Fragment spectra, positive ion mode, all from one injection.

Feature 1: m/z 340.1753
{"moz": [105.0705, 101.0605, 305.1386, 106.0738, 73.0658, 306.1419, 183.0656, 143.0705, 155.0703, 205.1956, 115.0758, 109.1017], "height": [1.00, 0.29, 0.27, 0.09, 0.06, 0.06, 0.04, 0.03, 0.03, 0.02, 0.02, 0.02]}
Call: Ion C17H26NO6+, likely [M+NH4]+ of C17H22O6; structure open. Estimated probability 0.98. Eluted at 576 s.
Annotated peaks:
- 73.0658: C4H9O+
- 101.0605: C5H9O2+
- 105.0705: C8H9+
- 305.1386: C17H21O5+ (H2O + NH3 lost)

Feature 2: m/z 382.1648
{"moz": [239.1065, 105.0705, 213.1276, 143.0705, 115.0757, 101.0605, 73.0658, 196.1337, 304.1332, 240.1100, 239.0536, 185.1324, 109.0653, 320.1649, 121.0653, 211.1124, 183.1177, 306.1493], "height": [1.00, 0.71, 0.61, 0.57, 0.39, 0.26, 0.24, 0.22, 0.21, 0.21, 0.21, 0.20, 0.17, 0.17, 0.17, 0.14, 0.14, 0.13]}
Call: Composition C22H24NO5+; not identified further. Estimated probability 0.96. Eluted at 559 s.
Annotated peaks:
- 73.0658: C4H9O+
- 101.0605: C5H9O2+
- 105.0705: C8H9+
- 109.0653: C7H9O+
- 115.0757: C6H11O2+
- 121.0653: C8H9O+
- 183.1177: C14H15+
- 185.1324: C14H17+
- 196.1337: C11H18NO2+
- 211.1124: C15H15O+
- 213.1276: C15H17O+
- 239.1065: C16H15O2+
- 304.1332: C20H18NO2+ (C2H6O3 lost)
- 306.1493: C20H20NO2+ (C2H4O3 lost)
- 320.1649: C21H22NO2+ (CH2O3 lost)

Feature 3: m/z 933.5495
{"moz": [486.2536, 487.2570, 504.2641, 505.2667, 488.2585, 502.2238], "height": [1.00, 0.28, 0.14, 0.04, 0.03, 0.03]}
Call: Not annotated. Eluted at 579 s.

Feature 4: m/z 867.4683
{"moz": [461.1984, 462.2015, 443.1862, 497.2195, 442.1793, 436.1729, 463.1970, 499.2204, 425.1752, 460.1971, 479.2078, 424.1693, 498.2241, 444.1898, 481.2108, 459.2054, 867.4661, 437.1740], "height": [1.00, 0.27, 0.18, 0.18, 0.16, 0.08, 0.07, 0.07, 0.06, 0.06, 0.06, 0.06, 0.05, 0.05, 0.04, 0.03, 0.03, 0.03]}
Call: Not annotated. Eluted at 547 s.

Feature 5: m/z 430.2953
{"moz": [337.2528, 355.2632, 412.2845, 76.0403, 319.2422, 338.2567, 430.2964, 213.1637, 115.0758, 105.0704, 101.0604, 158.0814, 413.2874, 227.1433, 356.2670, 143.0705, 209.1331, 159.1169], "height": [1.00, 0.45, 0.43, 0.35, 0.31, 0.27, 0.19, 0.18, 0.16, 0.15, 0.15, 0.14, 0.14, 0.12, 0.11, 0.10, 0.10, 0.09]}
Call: Composition C26H40NO4+; not identified further. Likely class: Steroids and steroid derivatives. Estimated probability 1.00. Eluted at 590 s.
Annotated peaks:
- 76.0403: C2H6NO2+
- 101.0604: C5H9O2+
- 105.0704: C8H9+
- 115.0758: C6H11O2+
- 158.0814: C7H12NO3+
- 159.1169: C12H15+
- 209.1331: C16H17+
- 213.1637: C16H21+
- 227.1433: C16H19O+
- 319.2422: C24H31+
- 337.2528: C24H33O+ (C2H7NO3 lost)
- 355.2632: C24H35O2+ (C2H5NO2 lost)
- 412.2845: C26H38NO3+ (H2O lost)
- 430.2964: C26H40NO4+ precursor

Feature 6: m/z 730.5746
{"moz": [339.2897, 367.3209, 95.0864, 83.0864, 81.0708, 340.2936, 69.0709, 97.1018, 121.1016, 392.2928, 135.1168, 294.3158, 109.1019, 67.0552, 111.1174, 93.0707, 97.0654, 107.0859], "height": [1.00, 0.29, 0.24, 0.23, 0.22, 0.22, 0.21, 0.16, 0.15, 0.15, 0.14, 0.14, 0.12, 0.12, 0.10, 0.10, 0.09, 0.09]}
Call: Composition C41H81NO7P+; not identified further. Estimated probability 1.00. Eluted at 566 s.
Annotated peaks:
- 67.0552: C5H7+
- 69.0709: C5H9+
- 81.0708: C6H9+
- 83.0864: C6H11+
- 93.0707: C7H9+
- 95.0864: C7H11+
- 97.0654: C6H9O+
- 97.1018: C7H13+
- 107.0859: C8H11+
- 109.1019: C8H13+
- 111.1174: C8H15+
- 121.1016: C9H13+
- 135.1168: C10H15+
- 294.3158: C20H40N+
- 339.2897: C21H39O3+
- 367.3209: C23H43O3+
- 392.2928: C20H43NO4P+

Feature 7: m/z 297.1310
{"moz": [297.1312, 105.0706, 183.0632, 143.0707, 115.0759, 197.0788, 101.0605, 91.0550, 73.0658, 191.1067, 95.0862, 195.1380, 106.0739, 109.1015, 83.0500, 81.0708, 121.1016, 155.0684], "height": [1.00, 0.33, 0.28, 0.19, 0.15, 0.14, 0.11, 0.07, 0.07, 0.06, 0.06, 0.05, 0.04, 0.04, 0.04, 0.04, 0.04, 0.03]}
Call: Ion C13H22NaO6+, likely [M+Na]+ of C13H22O6; structure open. Estimated probability 0.96. Eluted at 566 s.
Annotated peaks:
- 73.0658: C4H9O+
- 81.0708: C6H9+
- 83.0500: C5H7O+
- 91.0550: C7H7+
- 95.0862: C7H11+
- 101.0605: C5H9O2+
- 105.0706: C8H9+
- 109.1015: C8H13+
- 115.0759: C6H11O2+
- 121.1016: C9H13+
- 155.0684: C6H12NaO3+
- 183.0632: C7H12NaO4+
- 191.1067: C12H15O2+
- 195.1380: C12H19O2+
- 197.0788: C8H14NaO4+
- 297.1312: C13H22NaO6+ precursor

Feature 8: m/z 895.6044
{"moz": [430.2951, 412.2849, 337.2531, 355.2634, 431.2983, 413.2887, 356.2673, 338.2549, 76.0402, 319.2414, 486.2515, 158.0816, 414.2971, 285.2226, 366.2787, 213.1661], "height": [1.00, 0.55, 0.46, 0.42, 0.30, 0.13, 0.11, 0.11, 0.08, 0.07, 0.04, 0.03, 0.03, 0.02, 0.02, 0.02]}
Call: Composition C52H83N2O10+; not identified further. Likely class: Steroids and steroid derivatives. Estimated probability 0.93. Eluted at 584 s.
Annotated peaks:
- 76.0402: C2H6NO2+
- 319.2414: C24H31+
- 337.2531: C24H33O+
- 355.2634: C24H35O2+
- 412.2849: C26H38NO3+
- 430.2951: C26H40NO4+

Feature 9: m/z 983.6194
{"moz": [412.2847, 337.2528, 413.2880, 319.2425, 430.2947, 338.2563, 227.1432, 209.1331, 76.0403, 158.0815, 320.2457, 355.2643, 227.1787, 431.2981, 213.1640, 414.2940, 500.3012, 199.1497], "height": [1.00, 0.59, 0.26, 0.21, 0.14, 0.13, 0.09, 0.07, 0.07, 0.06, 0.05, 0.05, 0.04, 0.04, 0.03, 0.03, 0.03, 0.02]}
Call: No confident match or formula. Eluted at 576 s.

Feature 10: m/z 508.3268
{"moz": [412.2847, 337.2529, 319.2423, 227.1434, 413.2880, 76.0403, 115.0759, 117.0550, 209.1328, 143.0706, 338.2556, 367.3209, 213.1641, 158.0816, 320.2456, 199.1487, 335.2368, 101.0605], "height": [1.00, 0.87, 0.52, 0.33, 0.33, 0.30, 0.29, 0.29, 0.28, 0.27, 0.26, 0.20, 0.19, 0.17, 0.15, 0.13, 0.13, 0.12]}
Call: Ion C28H46NO7+, likely [M+H]+ of C28H45NO7; structure open. Likely class: Steroids and steroid derivatives. Estimated probability 0.92. Eluted at 563 s.
Annotated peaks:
- 76.0403: C2H6NO2+
- 101.0605: C5H9O2+
- 115.0759: C6H11O2+
- 117.0550: C5H9O3+
- 158.0816: C7H12NO3+
- 199.1487: C15H19+
- 209.1328: C16H17+
- 213.1641: C16H21+
- 227.1434: C16H19O+
- 367.3209: C23H43O3+
- 412.2847: C26H38NO3+ (C2H8O4 lost)

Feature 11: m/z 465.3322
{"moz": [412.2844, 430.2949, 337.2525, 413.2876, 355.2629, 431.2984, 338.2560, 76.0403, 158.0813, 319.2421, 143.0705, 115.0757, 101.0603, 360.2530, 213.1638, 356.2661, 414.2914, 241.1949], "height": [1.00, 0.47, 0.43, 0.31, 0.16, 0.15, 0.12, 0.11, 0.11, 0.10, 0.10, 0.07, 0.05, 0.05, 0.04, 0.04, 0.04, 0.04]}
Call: Ion C26H45N2O5+, likely [M+NH4]+ of C26H41NO5; structure open. Likely class: Steroids and steroid derivatives. Estimated probability 0.99. Eluted at 568 s.
Annotated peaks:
- 76.0403: C2H6NO2+
- 101.0603: C5H9O2+
- 115.0757: C6H11O2+
- 158.0813: C7H12NO3+
- 213.1638: C16H21+
- 319.2421: C24H31+
- 337.2525: C24H33O+
- 360.2530: C22H34NO3+
- 412.2844: C26H38NO3+ (2 H2O + NH3 lost)
- 430.2949: C26H40NO4+ (H2O + NH3 lost)
Structure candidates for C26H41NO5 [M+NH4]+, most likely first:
- CC(CCC(=O)NCC(=O)O)C1CCC2C3CCC4CC(=O)CCC4(C)C3CC(O)C12C (in silico): 0.12
- none of these: 0.88

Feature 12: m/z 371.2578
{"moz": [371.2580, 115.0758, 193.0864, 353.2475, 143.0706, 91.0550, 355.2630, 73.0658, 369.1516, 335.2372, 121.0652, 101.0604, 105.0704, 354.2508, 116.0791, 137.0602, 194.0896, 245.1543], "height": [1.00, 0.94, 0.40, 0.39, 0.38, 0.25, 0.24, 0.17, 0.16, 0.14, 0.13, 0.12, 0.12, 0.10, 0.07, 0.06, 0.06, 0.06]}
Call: Composition C24H35O3+; not identified further. Likely class: Steroids and steroid derivatives. Estimated probability 1.00. Eluted at 568 s.
Annotated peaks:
- 73.0658: C4H9O+
- 91.0550: C7H7+
- 101.0604: C5H9O2+
- 105.0704: C8H9+
- 115.0758: C6H11O2+
- 121.0652: C8H9O+
- 137.0602: C8H9O2+
- 193.0864: C11H13O3+
- 245.1543: C16H21O2+
- 335.2372: C24H31O+ (2 H2O lost)
- 353.2475: C24H33O2+ (H2O lost)
- 371.2580: C24H35O3+ precursor

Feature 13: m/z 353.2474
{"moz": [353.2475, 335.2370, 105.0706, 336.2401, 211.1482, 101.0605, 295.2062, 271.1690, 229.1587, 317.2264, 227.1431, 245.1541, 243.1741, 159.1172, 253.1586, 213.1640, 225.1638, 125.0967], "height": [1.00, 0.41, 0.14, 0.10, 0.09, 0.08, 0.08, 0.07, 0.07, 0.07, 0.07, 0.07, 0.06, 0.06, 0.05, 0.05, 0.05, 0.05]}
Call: Composition C24H33O2+; not identified further. May be an in-source fragment. Estimated probability 0.99. Eluted at 545 s.
Annotated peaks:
- 101.0605: C5H9O2+
- 105.0706: C8H9+
- 125.0967: C8H13O+
- 159.1172: C12H15+
- 211.1482: C16H19+
- 213.1640: C16H21+
- 225.1638: C17H21+
- 227.1431: C16H19O+
- 229.1587: C16H21O+
- 243.1741: C17H23O+
- 245.1541: C16H21O2+
- 253.1586: C18H21O+
- 271.1690: C18H23O2+ (C6H10 lost)
- 295.2062: C21H27O+ (C3H6O lost)
- 317.2264: C24H29+ (2 H2O lost)
- 335.2370: C24H31O+ (H2O lost)
- 353.2475: C24H33O2+ precursor

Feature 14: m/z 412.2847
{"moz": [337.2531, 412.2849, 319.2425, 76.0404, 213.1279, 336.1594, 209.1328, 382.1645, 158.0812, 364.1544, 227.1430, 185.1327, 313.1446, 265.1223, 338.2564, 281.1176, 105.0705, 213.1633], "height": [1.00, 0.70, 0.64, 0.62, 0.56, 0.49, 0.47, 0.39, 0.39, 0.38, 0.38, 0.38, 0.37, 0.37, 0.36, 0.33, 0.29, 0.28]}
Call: Composition C26H38NO3+; not identified further. Estimated probability 0.98. Eluted at 554 s.
Annotated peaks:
- 76.0404: C2H6NO2+
- 105.0705: C8H9+
- 158.0812: C7H12NO3+
- 185.1327: C14H17+
- 209.1328: C16H17+
- 213.1279: C15H17O+
- 213.1633: C16H21+
- 227.1430: C16H19O+
- 319.2425: C24H31+ (C2H7NO3 lost)
- 337.2531: C24H33O+ (C2H5NO2 lost)
- 412.2849: C26H38NO3+ precursor

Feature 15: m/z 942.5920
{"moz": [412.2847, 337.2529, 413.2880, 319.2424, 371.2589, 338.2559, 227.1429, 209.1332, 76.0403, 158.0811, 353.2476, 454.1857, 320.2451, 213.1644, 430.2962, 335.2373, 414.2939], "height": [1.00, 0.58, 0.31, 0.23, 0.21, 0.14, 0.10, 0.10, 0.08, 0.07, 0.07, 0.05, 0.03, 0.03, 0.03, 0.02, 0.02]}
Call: No annotation. Eluted at 549 s.

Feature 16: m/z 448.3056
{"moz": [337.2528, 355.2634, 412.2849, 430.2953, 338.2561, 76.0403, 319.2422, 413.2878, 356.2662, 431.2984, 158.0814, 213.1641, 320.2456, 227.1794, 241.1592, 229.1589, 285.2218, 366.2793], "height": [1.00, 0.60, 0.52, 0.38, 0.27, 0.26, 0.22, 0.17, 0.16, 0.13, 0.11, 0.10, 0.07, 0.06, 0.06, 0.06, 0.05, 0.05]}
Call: Composition C26H42NO5+; not identified further. Likely class: Steroids and steroid derivatives. Estimated probability 1.00. Eluted at 581 s.
Annotated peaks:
- 76.0403: C2H6NO2+
- 158.0814: C7H12NO3+
- 213.1641: C16H21+
- 227.1794: C17H23+
- 229.1589: C16H21O+
- 241.1592: C17H21O+
- 285.2218: C20H29O+
- 319.2422: C24H31+
- 337.2528: C24H33O+
- 355.2634: C24H35O2+ (C2H7NO3 lost)
- 366.2793: C25H36NO+ (CH6O4 lost)
- 412.2849: C26H38NO3+ (2 H2O lost)
- 430.2953: C26H40NO4+ (H2O lost)

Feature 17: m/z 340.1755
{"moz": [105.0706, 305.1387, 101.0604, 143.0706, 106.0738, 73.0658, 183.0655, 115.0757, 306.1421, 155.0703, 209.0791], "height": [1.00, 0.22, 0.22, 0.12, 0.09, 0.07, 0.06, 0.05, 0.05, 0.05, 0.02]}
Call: Ion C17H26NO6+, likely [M+NH4]+ of C17H22O6; structure open. Estimated probability 0.98. Eluted at 565 s.
Annotated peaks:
- 73.0658: C4H9O+
- 101.0604: C5H9O2+
- 105.0706: C8H9+
- 115.0757: C6H11O2+
- 155.0703: C8H11O3+
- 183.0655: C9H11O4+
- 305.1387: C17H21O5+ (H2O + NH3 lost)

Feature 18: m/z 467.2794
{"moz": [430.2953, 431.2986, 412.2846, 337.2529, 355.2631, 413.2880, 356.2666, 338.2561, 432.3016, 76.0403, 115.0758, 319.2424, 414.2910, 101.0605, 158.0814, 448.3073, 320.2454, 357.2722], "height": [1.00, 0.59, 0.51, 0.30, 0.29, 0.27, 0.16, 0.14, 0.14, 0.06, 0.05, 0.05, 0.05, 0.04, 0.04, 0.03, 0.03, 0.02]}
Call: No confident match or formula. Eluted at 578 s.

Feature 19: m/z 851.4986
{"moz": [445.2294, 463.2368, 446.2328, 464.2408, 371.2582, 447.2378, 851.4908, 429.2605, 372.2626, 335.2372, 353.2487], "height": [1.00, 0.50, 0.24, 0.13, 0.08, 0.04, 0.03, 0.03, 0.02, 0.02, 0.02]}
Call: No confident match or formula. Eluted at 548 s.

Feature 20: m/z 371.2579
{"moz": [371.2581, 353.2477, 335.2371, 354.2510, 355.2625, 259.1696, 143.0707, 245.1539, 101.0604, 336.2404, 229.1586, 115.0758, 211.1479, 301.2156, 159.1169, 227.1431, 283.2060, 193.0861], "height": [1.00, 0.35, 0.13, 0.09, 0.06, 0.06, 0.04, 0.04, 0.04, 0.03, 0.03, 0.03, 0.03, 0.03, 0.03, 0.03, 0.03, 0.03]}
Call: Composition C24H35O3+; not identified further. Likely class: Steroids and steroid derivatives. May be an in-source fragment. Estimated probability 1.00. Eluted at 555 s.
Annotated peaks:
- 101.0604: C5H9O2+
- 115.0758: C6H11O2+
- 159.1169: C12H15+
- 193.0861: C11H13O3+
- 211.1479: C16H19+
- 227.1431: C16H19O+
- 229.1586: C16H21O+
- 245.1539: C16H21O2+
- 259.1696: C17H23O2+
- 283.2060: C20H27O+ (C4H8O2 lost)
- 301.2156: C20H29O2+ (C4H6O lost)
- 335.2371: C24H31O+ (2 H2O lost)
- 353.2477: C24H33O2+ (H2O lost)
- 371.2581: C24H35O3+ precursor

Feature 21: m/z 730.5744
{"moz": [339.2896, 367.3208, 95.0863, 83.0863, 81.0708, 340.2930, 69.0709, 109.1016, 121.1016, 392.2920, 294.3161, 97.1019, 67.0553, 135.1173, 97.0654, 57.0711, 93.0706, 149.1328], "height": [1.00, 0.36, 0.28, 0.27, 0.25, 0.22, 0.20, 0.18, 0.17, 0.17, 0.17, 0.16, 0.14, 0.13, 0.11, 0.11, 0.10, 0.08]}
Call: Composition C41H81NO7P+; not identified further. Estimated probability 1.00. Eluted at 590 s.
Annotated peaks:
- 57.0711: C4H9+
- 67.0553: C5H7+
- 69.0709: C5H9+
- 81.0708: C6H9+
- 83.0863: C6H11+
- 93.0706: C7H9+
- 95.0863: C7H11+
- 97.0654: C6H9O+
- 97.1019: C7H13+
- 109.1016: C8H13+
- 121.1016: C9H13+
- 135.1173: C10H15+
- 149.1328: C11H17+
- 294.3161: C20H40N+
- 339.2896: C21H39O3+
- 367.3208: C23H43O3+
- 392.2920: C20H43NO4P+

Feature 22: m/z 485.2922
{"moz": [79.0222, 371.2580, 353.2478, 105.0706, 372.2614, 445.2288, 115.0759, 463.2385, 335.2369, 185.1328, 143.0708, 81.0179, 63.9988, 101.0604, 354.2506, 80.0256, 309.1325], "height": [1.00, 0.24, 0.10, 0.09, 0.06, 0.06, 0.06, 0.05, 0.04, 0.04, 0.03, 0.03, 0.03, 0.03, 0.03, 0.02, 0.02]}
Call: No annotation. Eluted at 547 s.

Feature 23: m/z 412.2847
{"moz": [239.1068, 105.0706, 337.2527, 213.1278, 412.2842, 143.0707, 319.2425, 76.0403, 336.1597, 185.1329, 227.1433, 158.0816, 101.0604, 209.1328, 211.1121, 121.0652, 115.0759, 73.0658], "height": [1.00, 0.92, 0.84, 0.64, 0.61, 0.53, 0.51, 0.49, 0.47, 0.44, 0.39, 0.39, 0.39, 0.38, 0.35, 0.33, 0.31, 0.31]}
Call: Composition C26H38NO3+; not identified further. This ion alone may not settle the call. Estimated probability 0.95. Eluted at 565 s.
Annotated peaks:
- 73.0658: C4H9O+
- 76.0403: C2H6NO2+
- 101.0604: C5H9O2+
- 105.0706: C8H9+
- 115.0759: C6H11O2+
- 121.0652: C8H9O+
- 158.0816: C7H12NO3+
- 185.1329: C14H17+
- 209.1328: C16H17+
- 211.1121: C15H15O+
- 213.1278: C15H17O+
- 227.1433: C16H19O+
- 239.1068: C16H15O2+
- 319.2425: C24H31+ (C2H7NO3 lost)
- 337.2527: C24H33O+ (C2H5NO2 lost)
- 412.2842: C26H38NO3+ precursor

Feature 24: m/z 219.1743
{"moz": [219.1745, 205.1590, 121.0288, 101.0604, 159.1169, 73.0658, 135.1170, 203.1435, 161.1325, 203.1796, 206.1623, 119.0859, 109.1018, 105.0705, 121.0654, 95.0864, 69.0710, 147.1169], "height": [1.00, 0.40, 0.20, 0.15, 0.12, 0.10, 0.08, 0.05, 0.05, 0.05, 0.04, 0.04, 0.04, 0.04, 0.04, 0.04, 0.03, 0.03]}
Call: Composition C15H23O+; not identified further. Estimated probability 1.00. Eluted at 589 s.
Annotated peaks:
- 69.0710: C5H9+
- 73.0658: C4H9O+
- 95.0864: C7H11+
- 105.0705: C8H9+
- 109.1018: C8H13+
- 119.0859: C9H11+
- 121.0654: C8H9O+ (C7H14 lost)
- 135.1170: C10H15+ (C5H8O lost)
- 147.1169: C11H15+ (C4H8O lost)
- 159.1169: C12H15+ (C3H8O lost)
- 161.1325: C12H17+ (C3H6O lost)
- 203.1435: C14H19O+ (CH4 lost)
- 205.1590: C14H21O+ (CH2 lost)
- 219.1745: C15H23O+ precursor
Structure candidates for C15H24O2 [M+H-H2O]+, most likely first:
- 2,6-di-tert-butyl-4-methoxyphenol, COc1cc(C(C)(C)C)c(O)c(C(C)(C)C)c1: 0.12
- 3,5-Di-tert-butyl-4-hydroxybenzyl alcohol, CC(C)(C)c1cc(CO)cc(C(C)(C)C)c1O: 0.10
- none of these: 0.78

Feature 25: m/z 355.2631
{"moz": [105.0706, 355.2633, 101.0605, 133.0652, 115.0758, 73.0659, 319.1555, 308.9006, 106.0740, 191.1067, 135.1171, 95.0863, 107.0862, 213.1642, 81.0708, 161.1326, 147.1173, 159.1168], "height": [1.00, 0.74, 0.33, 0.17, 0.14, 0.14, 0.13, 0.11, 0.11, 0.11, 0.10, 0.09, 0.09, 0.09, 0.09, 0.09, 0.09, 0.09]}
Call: Composition C24H35O2+; not identified further. Estimated probability 1.00. Eluted at 566 s.
Annotated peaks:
- 73.0659: C4H9O+
- 81.0708: C6H9+
- 95.0863: C7H11+
- 101.0605: C5H9O2+
- 105.0706: C8H9+
- 107.0862: C8H11+
- 115.0758: C6H11O2+
- 133.0652: C9H9O+
- 135.1171: C10H15+
- 147.1173: C11H15+
- 159.1168: C12H15+
- 161.1326: C12H17+
- 191.1067: C12H15O2+
- 213.1642: C16H21+
- 355.2633: C24H35O2+ precursor

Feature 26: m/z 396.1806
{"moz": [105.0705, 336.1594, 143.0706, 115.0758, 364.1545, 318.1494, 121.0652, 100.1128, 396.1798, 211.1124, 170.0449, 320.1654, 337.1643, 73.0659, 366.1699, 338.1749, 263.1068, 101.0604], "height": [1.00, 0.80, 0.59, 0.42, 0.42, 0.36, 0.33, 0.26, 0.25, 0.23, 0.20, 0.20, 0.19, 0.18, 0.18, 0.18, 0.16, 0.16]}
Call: Composition C23H26NO5+; not identified further. Estimated probability 1.00. Eluted at 559 s.
Annotated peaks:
- 73.0659: C4H9O+
- 100.1128: C6H14N+
- 101.0604: C5H9O2+
- 105.0705: C8H9+
- 115.0758: C6H11O2+
- 121.0652: C8H9O+
- 170.0449: C7H8NO4+
- 211.1124: C15H15O+
- 263.1068: C18H15O2+
- 318.1494: C21H20NO2+ (C2H6O3 lost)
- 320.1654: C21H22NO2+ (C2H4O3 lost)
- 336.1594: C21H22NO3+ (C2H4O2 lost)
- 338.1749: C21H24NO3+ (C2H2O2 lost)
- 364.1545: C22H22NO4+ (CH4O lost)
- 366.1699: C22H24NO4+ (CH2O lost)
- 396.1798: C23H26NO5+ precursor

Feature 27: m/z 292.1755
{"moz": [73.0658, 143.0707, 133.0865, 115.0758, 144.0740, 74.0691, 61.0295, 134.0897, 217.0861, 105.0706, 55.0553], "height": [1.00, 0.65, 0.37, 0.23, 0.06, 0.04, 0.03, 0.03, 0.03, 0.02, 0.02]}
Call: Ion C13H26NO6+, likely [M+NH4]+ of C13H22O6; structure open. Likely class: Carboxylic acids and derivatives. Estimated probability 0.98. Eluted at 563 s.
Annotated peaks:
- 73.0658: C4H9O+
- 115.0758: C6H11O2+
- 133.0865: C6H13O3+

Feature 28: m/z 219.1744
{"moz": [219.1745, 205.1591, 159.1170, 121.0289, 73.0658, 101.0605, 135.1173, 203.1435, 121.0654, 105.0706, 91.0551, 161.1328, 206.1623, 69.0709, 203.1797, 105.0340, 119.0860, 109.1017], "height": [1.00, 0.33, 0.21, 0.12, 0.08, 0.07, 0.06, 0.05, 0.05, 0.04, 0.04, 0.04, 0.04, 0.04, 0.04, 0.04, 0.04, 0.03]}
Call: Composition C15H23O+; not identified further. Estimated probability 1.00. Eluted at 563 s.
Annotated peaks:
- 69.0709: C5H9+
- 73.0658: C4H9O+
- 91.0551: C7H7+
- 105.0340: C7H5O+
- 105.0706: C8H9+
- 109.1017: C8H13+
- 119.0860: C9H11+
- 121.0654: C8H9O+ (C7H14 lost)
- 135.1173: C10H15+ (C5H8O lost)
- 159.1170: C12H15+ (C3H8O lost)
- 161.1328: C12H17+ (C3H6O lost)
- 203.1435: C14H19O+ (CH4 lost)
- 205.1591: C14H21O+ (CH2 lost)
- 219.1745: C15H23O+ precursor
Structure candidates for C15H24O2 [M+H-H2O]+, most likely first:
- 2,6-di-tert-butyl-4-methoxyphenol, COc1cc(C(C)(C)C)c(O)c(C(C)(C)C)c1: 0.12
- 3,5-Di-tert-butyl-4-hydroxybenzyl alcohol, CC(C)(C)c1cc(CO)cc(C(C)(C)C)c1O: 0.10
- none of these: 0.78

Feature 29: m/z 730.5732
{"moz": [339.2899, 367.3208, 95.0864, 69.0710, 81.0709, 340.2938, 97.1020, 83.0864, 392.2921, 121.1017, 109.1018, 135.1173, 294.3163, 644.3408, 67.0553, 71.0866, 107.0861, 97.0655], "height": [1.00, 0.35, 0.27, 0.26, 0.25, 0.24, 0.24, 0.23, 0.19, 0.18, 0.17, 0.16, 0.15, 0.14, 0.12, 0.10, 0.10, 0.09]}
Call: Composition C41H81NO7P+; not identified further. Likely class: Glycerophospholipids. Estimated probability 1.00. Eluted at 579 s.
Annotated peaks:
- 67.0553: C5H7+
- 69.0710: C5H9+
- 71.0866: C5H11+
- 81.0709: C6H9+
- 83.0864: C6H11+
- 95.0864: C7H11+
- 97.0655: C6H9O+
- 97.1020: C7H13+
- 107.0861: C8H11+
- 109.1018: C8H13+
- 121.1017: C9H13+
- 135.1173: C10H15+
- 294.3163: C20H40N+
- 339.2899: C21H39O3+
- 367.3208: C23H43O3+
- 392.2921: C20H43NO4P+

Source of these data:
Organism or sample type: Fusarium fujikuroi
Instrument: Q Exactive
Medium: high-nitrogen ICI medium (60 mM NH4NO3)
Material: culture extract
Treatment: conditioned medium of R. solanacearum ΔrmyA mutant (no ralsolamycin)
Project: Fusarium
